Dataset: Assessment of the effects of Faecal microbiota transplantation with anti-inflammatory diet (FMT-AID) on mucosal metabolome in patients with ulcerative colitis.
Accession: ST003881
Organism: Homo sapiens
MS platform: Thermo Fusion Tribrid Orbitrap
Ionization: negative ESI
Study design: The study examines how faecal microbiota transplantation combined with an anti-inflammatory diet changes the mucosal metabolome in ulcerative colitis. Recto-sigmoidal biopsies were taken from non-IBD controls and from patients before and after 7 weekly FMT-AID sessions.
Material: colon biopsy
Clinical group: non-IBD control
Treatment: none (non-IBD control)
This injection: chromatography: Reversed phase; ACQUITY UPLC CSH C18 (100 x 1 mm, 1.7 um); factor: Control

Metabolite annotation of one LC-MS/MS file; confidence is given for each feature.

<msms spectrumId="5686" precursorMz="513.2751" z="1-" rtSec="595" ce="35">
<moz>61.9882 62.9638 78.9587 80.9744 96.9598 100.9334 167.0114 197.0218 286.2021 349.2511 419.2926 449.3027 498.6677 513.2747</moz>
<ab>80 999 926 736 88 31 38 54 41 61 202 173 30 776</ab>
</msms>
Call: Unassigned.

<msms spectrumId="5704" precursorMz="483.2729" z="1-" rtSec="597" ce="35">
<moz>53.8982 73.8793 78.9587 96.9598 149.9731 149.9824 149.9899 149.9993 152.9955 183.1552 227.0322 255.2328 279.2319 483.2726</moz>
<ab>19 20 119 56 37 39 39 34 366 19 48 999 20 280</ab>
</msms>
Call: lysophosphatidylglycerol; LPG 16:0; C22H45O9P; [M-H]-.
Assigned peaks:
  483.2726 precursor
  255.2328 C16H31O2-
  227.0322 C6H12O7P-
  152.9955 C3H6O5P-
  78.9587 O3P-

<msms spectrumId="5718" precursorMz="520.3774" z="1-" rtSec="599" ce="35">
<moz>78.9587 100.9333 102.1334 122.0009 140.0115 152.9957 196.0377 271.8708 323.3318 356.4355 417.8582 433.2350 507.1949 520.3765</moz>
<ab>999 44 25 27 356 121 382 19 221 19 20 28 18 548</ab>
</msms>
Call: Ion formula C27H55NO6P-; adduct and structure open. Likely class: Glycerophospholipids. Confidence 0.99.
Assigned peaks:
  520.3765 precursor
  323.3318 C22H43O- (C5H12NO5P lost)
  196.0377 C5H11NO5P-
  152.9957 C3H6O5P-
  140.0115 C2H7NO4P-
  78.9587 O3P-

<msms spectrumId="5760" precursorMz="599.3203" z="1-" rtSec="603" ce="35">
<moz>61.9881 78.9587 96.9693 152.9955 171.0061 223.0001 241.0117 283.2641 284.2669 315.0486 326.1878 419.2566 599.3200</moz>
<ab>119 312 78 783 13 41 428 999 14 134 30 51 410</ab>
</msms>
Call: Lipid: LPI 18:0 (C27H53O12P, [M-H]-).
Assigned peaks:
  599.3200 precursor
  419.2566 C21H40O6P- (C6H12O6 lost)
  315.0486 C9H16O10P-
  283.2641 C18H35O2-
  241.0117 C6H10O8P-
  223.0001 C6H8O7P-
  152.9955 C3H6O5P-
  96.9693 H2O4P-
  78.9587 O3P-

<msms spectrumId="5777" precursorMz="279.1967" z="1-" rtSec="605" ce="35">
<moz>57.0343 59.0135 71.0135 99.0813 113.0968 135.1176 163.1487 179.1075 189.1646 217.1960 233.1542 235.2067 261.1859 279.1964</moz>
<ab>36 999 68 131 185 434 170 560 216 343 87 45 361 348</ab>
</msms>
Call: Lipid FA 17:3;O (C17H28O3, [M-H]-), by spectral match. Compound class: fatty acid.
Assigned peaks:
  279.1964 precursor
  261.1859 C17H25O2- (H2O lost)
  235.2067 C16H27O- (CO2 lost)
  217.1960 C16H25- (CH2O3 lost)
  189.1646 C14H21- (C3H6O3 lost)
  179.1075 C11H15O2- (C6H12O lost)
  163.1487 C12H19- (C5H8O3 lost)
  135.1176 C10H15- (C7H12O3 lost)
  113.0968 C7H13O- (C10H14O2 lost)
  59.0135 C2H3O2-

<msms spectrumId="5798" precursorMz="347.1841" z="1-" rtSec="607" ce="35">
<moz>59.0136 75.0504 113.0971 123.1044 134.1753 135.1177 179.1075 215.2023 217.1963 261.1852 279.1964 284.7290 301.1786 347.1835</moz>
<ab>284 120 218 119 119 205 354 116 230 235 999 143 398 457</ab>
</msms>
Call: Ion formula C18H28NaO5-; adduct and structure open. Likely class: Fatty Acyls. Another ion of the same compound would help confirm this. Confidence 0.98.
Assigned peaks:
  347.1835 precursor
  301.1786 C17H26NaO3- (CH2O2 lost)
  279.1964 C17H27O3- (CHNaO2 lost)
  261.1852 C17H25O2- (CH3NaO3 lost)
  217.1963 C16H25- (C2H3NaO5 lost)
  179.1075 C11H15O2- (C7H13NaO3 lost)
  135.1177 C10H15-
  113.0971 C7H13O-
  59.0136 C2H3O2-

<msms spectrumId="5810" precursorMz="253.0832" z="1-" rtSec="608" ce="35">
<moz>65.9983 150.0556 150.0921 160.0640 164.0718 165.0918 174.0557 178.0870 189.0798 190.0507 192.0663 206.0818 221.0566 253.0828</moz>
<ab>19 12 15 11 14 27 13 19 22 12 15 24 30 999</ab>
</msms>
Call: Ion formula C11H13N2O5-; adduct and structure open. Likely class: Benzene and substituted derivatives. Confidence 1.00.
Assigned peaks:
  253.0828 precursor
  221.0566 C10H9N2O4- (CH4O lost)
  192.0663 C10H10NO3- (CH3NO2 lost)
  190.0507 C10H8NO3- (CH5NO2 lost)
  178.0870 C10H12NO2- (CHNO3 lost)
  174.0557 C10H8NO2- (CH5NO3 lost)
  165.0918 C10H13O2- (CN2O3 lost)
  164.0718 C9H10NO2- (C2H3NO3 lost)
  160.0640 C9H8N2O-•
  150.0921 C9H12NO- (C2HNO4 lost)
  150.0556 C8H8NO2- (C3H5NO3 lost)
  65.9983 C3NO- (C8H13NO4 lost)

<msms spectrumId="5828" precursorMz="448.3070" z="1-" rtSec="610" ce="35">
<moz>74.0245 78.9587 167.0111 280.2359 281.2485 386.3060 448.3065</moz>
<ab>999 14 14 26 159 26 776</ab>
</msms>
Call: Glycoursodeoxycholic acid, CC(CCC(=O)NCC(=O)O)C1CCC2C3C(O)CC4CC(O)CCC4(C)C3CCC12C or a close isomer (C26H43NO5, [M-H]-). Likely class: Steroids and steroid derivatives. Confidence 0.95.
Assigned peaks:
  448.3065 precursor
  281.2485 C18H33O2- (C8H9NO3 lost)
  74.0245 C2H4NO2-
Possible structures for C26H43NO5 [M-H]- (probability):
  glycodeoxycholic acid, CC(CCC(=O)NCC(=O)O)C1CCC2C3CCC4CC(O)CCC4(C)C3CC(O)C12C, p=30%
  Glycoursodeoxycholic acid, CC(CCC(=O)NCC(=O)O)C1CCC2C3C(O)CC4CC(O)CCC4(C)C3CCC12C, p=10%
  Glycohyodeoxycholic acid, CC(CCC(=O)NCC(=O)O)C1CCC2C3CC(O)C4CC(O)CCC4(C)C3CCC12C, p=7%
  not listed, p=53%

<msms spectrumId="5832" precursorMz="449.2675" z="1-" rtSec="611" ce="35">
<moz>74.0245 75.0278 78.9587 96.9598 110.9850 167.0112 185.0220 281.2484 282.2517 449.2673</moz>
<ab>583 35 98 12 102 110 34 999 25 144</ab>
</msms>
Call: Ion formula C22H42O7P-; adduct and structure open. Likely class: Glycerophospholipids. Confidence 0.99.
Assigned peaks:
  449.2673 precursor
  281.2484 C18H33O2- (C4H9O5P lost)
  167.0112 C4H8O5P-
  110.9850 CH4O4P-
  78.9587 O3P-

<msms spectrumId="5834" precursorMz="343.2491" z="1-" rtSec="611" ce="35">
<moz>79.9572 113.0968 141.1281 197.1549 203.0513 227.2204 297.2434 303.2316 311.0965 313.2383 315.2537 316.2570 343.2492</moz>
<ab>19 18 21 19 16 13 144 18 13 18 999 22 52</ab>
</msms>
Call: Ion formula C19H35O5-; adduct and structure open. Likely class: Fatty Acyls. Confidence 1.00.
Assigned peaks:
  343.2492 precursor
  315.2537 C18H35O4- (CO lost)
  297.2434 C18H33O3- (CH2O2 lost)

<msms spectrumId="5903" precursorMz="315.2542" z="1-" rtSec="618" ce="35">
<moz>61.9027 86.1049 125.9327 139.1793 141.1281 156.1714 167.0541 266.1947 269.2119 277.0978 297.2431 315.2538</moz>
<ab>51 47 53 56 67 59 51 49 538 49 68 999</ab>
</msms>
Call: Ion formula C18H35O4-; adduct and structure open. Confidence 0.94.
Assigned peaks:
  315.2538 precursor
  297.2431 C18H33O3- (H2O lost)
  269.2119 C16H29O3- (C2H6O lost)
  141.1281 C9H17O- (C9H18O3 lost)

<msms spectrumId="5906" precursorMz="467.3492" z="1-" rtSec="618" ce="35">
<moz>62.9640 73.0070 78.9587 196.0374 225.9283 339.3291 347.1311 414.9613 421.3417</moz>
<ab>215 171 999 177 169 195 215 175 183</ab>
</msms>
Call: No confident match or formula.

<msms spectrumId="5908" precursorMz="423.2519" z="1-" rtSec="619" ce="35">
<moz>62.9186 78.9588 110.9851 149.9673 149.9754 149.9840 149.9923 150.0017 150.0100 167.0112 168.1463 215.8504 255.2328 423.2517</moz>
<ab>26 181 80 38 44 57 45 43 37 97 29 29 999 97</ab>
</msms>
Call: Ion formula C20H40O7P-; adduct and structure open. Another ion of the same compound would help confirm this. Confidence 0.95.
Assigned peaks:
  423.2517 precursor
  255.2328 C16H31O2- (C4H9O5P lost)
  167.0112 C4H8O5P-
  110.9851 CH4O4P-
  78.9588 O3P-

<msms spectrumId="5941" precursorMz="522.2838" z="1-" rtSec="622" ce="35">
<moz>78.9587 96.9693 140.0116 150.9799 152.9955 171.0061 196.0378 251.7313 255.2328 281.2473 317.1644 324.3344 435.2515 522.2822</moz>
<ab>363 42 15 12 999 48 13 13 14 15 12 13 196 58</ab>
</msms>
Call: LPS 18:1, C24H46NO9P, [M-H]- (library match). Belongs to lysophosphatidylserine.
Assigned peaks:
  522.2822 precursor
  435.2515 C21H40O7P- (C3H5NO2 lost)
  281.2473 C18H33O2-
  171.0061 C3H8O6P-
  152.9955 C3H6O5P-
  96.9693 H2O4P-
  78.9587 O3P-

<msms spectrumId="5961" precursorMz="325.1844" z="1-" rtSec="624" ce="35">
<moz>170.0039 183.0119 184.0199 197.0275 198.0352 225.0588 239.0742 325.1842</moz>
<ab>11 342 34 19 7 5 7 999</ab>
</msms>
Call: Ion formula C18H29O3S-; adduct and structure open. Likely class: Benzene and substituted derivatives. Confidence 1.00.
Assigned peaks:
  325.1842 precursor
  197.0275 C9H9O3S- (C9H20 lost)
  184.0199 C8H8O3S-•
  183.0119 C8H7O3S- (C10H22 lost)

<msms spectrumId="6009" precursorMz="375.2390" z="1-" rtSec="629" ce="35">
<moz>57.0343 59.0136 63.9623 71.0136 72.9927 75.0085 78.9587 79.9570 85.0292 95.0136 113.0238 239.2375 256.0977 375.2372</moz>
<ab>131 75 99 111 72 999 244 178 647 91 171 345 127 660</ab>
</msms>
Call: Ion C19H35O7-, likely [M-H]- of C19H36O7; structure open. Confidence 0.96.
Assigned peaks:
  375.2372 precursor
  239.2375 C16H31O- (C3H4O6 lost)
  113.0238 C5H5O3-
  95.0136 C5H3O2-
  85.0292 C4H5O2-
  75.0085 C2H3O3-
  72.9927 C2HO3-
  71.0136 C3H3O2-
  59.0136 C2H3O2-
  57.0343 C3H5O-

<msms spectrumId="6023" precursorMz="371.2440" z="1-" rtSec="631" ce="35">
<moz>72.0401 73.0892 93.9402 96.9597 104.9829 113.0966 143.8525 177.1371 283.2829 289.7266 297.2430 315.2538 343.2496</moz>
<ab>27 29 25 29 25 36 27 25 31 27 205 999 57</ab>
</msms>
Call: Ion C20H35O6-, likely [M-H]- of C20H36O6; structure open. Confidence 0.96.
Assigned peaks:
  315.2538 C18H35O4- (C2O2 lost)
  297.2430 C18H33O3- (C2H2O3 lost)

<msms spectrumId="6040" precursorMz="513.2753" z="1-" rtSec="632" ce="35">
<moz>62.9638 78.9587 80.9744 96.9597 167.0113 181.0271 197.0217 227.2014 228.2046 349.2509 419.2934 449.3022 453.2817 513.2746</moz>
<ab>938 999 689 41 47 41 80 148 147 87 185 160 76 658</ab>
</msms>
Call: Precursor ion composition C23H47O8P2-; no structure assigned.
Assigned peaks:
  513.2746 precursor
  419.2934 C22H44O5P- (CH3O3P lost)
  349.2509 C18H38O4P- (C5H9O4P lost)
  227.2014 C14H27O2-
  181.0271 C5H10O5P-
  167.0113 C4H8O5P-
  80.9744 H2O3P-
  78.9587 O3P-

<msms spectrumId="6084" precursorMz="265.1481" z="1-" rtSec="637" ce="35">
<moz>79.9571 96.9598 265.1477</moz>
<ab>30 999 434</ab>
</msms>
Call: Dodecyl sulfate, CCCCCCCCCCCCOS(=O)(=O)O or a close isomer (C12H26O4S, [M-H]-). Likely class: Organic sulfuric acids and derivatives. Confidence 0.91.
Assigned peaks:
  265.1477 precursor
  96.9598 HO4S- (C12H24 lost)
Possible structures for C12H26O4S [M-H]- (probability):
  Dodecyl sulfate, CCCCCCCCCCCCOS(=O)(=O)O, p=91%
  not listed, p=9%

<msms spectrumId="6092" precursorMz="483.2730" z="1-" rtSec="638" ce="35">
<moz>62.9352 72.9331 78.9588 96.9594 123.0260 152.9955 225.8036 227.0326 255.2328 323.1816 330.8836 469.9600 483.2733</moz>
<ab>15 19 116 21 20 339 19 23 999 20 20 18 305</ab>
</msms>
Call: Lipid: LPG 16:0 (C22H45O9P, [M-H]-). Branching and the place of the chain on the backbone are not determined.
Assigned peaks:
  483.2733 precursor
  255.2328 C16H31O2-
  152.9955 C3H6O5P-
  78.9588 O3P-

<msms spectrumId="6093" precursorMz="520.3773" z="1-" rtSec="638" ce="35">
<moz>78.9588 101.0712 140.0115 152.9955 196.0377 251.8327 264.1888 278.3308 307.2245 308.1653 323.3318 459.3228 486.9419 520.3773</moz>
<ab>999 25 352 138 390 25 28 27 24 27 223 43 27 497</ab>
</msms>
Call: Ion formula C27H55NO6P-; adduct and structure open. Likely class: Glycerophospholipids. Confidence 0.99.
Assigned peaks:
  520.3773 precursor
  459.3228 C25H48O5P- (C2H7NO lost)
  323.3318 C22H43O- (C5H12NO5P lost)
  196.0377 C5H11NO5P-
  152.9955 C3H6O5P-
  140.0115 C2H7NO4P-
  78.9588 O3P-

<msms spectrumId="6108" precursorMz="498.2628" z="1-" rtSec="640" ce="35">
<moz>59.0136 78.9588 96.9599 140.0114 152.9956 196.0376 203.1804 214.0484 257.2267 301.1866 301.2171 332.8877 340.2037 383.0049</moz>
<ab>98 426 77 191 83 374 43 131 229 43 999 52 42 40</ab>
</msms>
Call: Fragments are those of a lysophosphatidylethanolamine. Mass fits LPE 20:5, C25H42NO7P, as [M-H]-. Double-bond position and branching are not determined.
Assigned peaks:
  340.2037 C18H31NO3P- (C7H10O4 lost)
  301.2171 C20H29O2- (C5H12NO5P lost)
  257.2267 C19H29-
  214.0484 C5H13NO6P-
  203.1804 C15H23-
  196.0376 C5H11NO5P-
  152.9956 C3H6O5P-
  140.0114 C2H7NO4P-
  78.9588 O3P-
  59.0136 C2H3O2-

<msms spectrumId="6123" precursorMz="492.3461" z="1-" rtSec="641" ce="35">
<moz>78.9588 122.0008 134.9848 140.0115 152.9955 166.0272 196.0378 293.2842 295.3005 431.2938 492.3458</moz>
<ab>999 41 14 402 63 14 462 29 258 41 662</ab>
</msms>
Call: Ion formula C25H51NO6P-; adduct and structure open. Likely class: Glycerophospholipids. Confidence 1.00.
Assigned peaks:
  492.3458 precursor
  295.3005 C20H39O- (C5H12NO5P lost)
  196.0378 C5H11NO5P-
  152.9955 C3H6O5P-
  140.0115 C2H7NO4P-
  122.0008 C2H5NO3P-
  78.9588 O3P-

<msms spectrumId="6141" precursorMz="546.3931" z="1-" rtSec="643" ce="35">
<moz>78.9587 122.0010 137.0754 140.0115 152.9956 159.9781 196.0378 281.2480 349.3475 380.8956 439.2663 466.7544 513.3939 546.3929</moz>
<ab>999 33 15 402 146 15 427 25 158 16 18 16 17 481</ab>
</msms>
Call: Ion formula C29H57NO6P-; adduct and structure open. Likely class: Glycerophospholipids. Confidence 0.99.
Assigned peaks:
  546.3929 precursor
  349.3475 C24H45O- (C5H12NO5P lost)
  196.0378 C5H11NO5P-
  152.9956 C3H6O5P-
  140.0115 C2H7NO4P-
  78.9587 O3P-

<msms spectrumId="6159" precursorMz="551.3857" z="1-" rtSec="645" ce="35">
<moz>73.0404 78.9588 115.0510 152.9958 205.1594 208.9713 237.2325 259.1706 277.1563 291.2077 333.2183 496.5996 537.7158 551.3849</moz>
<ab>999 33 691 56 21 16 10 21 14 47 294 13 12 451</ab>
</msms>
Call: [M-H]-, C34H52N2O4, CC(C)(C)c1cc(CCC(=O)NNC(=O)CCc2cc(C(C)(C)C)c(O)c(C(C)(C)C)c2)cc(C(C)(C)C)c1O, Antioxidant 1024 [level 2] No standard was run, so an isomer is possible.
Assigned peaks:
  551.3849 precursor
  333.2183 C19H29N2O3- (piece *CC(=O)NNC(=O)CCc1cc(C(C)(C)C)c(O)c(C(C)(C)C)c1)
  291.2077 C17H27N2O2- (piece *NNC(=O)CCc1cc(C(C)(C)C)c(O)c(C(C)(C)C)c1)
  259.1706 C17H23O2- (piece *C(=O)CCc1cc(C(C)(C)C)c(O)c(C(C)(C)C)c1)
  115.0510 C4H7N2O2-
  73.0404 C2H5N2O-

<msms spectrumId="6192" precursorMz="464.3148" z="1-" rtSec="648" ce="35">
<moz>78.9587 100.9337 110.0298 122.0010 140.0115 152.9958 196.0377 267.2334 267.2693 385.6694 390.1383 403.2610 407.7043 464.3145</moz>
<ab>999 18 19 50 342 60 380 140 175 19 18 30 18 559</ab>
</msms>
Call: Ion formula C23H47NO6P-; adduct and structure open. Likely class: Glycerophospholipids. Confidence 1.00.
Assigned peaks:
  464.3145 precursor
  267.2693 C18H35O- (C5H12NO5P lost)
  267.2334 C17H31O2- (C6H16NO4P lost)
  196.0377 C5H11NO5P-
  152.9958 C3H6O5P-
  140.0115 C2H7NO4P-
  122.0010 C2H5NO3P-
  78.9587 O3P-

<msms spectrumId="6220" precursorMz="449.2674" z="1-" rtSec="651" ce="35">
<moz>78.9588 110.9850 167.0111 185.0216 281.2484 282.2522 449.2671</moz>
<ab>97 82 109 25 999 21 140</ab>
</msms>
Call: Ion formula C22H42O7P-; adduct and structure open. Likely class: Glycerophospholipids. Confidence 0.99.
Assigned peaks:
  449.2671 precursor
  281.2484 C18H33O2- (C4H9O5P lost)
  167.0111 C4H8O5P-
  110.9850 CH4O4P-
  78.9588 O3P-

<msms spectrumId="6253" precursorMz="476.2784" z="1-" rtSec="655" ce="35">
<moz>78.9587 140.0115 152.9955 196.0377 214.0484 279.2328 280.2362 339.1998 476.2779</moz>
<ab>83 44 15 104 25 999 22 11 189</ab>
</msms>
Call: Fragments are those of a lysophosphatidylethanolamine. Mass fits LPE 18:2, C23H44NO7P, as [M-H]-.
Assigned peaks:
  476.2779 precursor
  279.2328 C18H31O2- (C5H12NO5P lost)
  196.0377 C5H11NO5P-
  140.0115 C2H7NO4P-
  78.9587 O3P-

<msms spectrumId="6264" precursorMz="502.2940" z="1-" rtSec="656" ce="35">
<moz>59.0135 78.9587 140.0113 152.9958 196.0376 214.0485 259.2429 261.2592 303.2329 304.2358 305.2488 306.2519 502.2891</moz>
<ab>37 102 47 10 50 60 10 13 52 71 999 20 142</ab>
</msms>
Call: Lipid: LPE 20:3 (C25H46NO7P, [M-H]-).
Assigned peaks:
  502.2891 precursor
  305.2488 C20H33O2- (C5H12NO5P lost)
  303.2329 C20H31O2- (C5H14NO5P lost)
  214.0485 C5H13NO6P-
  196.0376 C5H11NO5P-
  140.0113 C2H7NO4P-
  78.9587 O3P-

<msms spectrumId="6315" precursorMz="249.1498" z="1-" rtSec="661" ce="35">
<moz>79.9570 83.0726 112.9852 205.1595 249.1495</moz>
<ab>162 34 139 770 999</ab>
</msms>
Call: Ion C15H21O3-, likely [M-H]- of C15H22O3; structure open. Confidence 0.99.
Assigned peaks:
  249.1495 precursor
  205.1595 C14H21O- (CO2 lost)
Possible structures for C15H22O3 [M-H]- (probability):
  3,5-Di-Tert-Butyl-4-Hydroxybenzoic Acid, CC(C)(C)c1cc(C(=O)O)cc(C(C)(C)C)c1O, p=24%
  3,5-ditert-butyl-2-hydroxybenzoic acid, CC(C)(C)c1cc(C(=O)O)c(O)c(C(C)(C)C)c1, p=6%
  not listed, p=70%

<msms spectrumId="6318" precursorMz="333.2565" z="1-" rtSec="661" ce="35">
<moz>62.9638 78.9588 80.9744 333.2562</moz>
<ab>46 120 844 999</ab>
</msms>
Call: Ion C18H38O3P-, likely [M-H]- of C18H39O3P; structure open. Confidence 0.95.
Assigned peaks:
  333.2562 precursor
  80.9744 H2O3P-
  78.9588 O3P-
Possible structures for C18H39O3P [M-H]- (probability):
  CCCCCCCCCCCCCCCCCCO[PH](=O)O, p=29%
  octadecan-3-yl dihydrogen phosphite, CCCCCCCCCCCCCCCC(CC)OP(O)O, p=3%
  CC(C)CCCCCCCCCCCCCCCOP(O)O (in silico), p=3%
  not listed, p=65%

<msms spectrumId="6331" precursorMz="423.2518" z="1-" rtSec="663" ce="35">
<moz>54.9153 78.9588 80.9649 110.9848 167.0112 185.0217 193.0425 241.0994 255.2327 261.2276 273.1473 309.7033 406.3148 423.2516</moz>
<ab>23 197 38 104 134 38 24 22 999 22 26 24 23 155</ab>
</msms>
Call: Ion formula C20H40O7P-; adduct and structure open. Likely class: Glycerophospholipids. Confidence 1.00.
Assigned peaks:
  423.2516 precursor
  255.2327 C16H31O2- (C4H9O5P lost)
  167.0112 C4H8O5P-
  110.9848 CH4O4P-
  78.9588 O3P-

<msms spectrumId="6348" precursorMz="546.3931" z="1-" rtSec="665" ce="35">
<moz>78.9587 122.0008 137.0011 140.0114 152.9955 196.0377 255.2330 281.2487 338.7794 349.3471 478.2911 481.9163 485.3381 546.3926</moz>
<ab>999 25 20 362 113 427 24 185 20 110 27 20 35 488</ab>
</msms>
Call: Ion formula C29H57NO6P-; adduct and structure open. Likely class: Glycerophospholipids. Confidence 0.99.
Assigned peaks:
  546.3926 precursor
  349.3471 C24H45O- (C5H12NO5P lost)
  281.2487 C18H33O2-
  196.0377 C5H11NO5P-
  152.9955 C3H6O5P-
  140.0114 C2H7NO4P-
  78.9587 O3P-
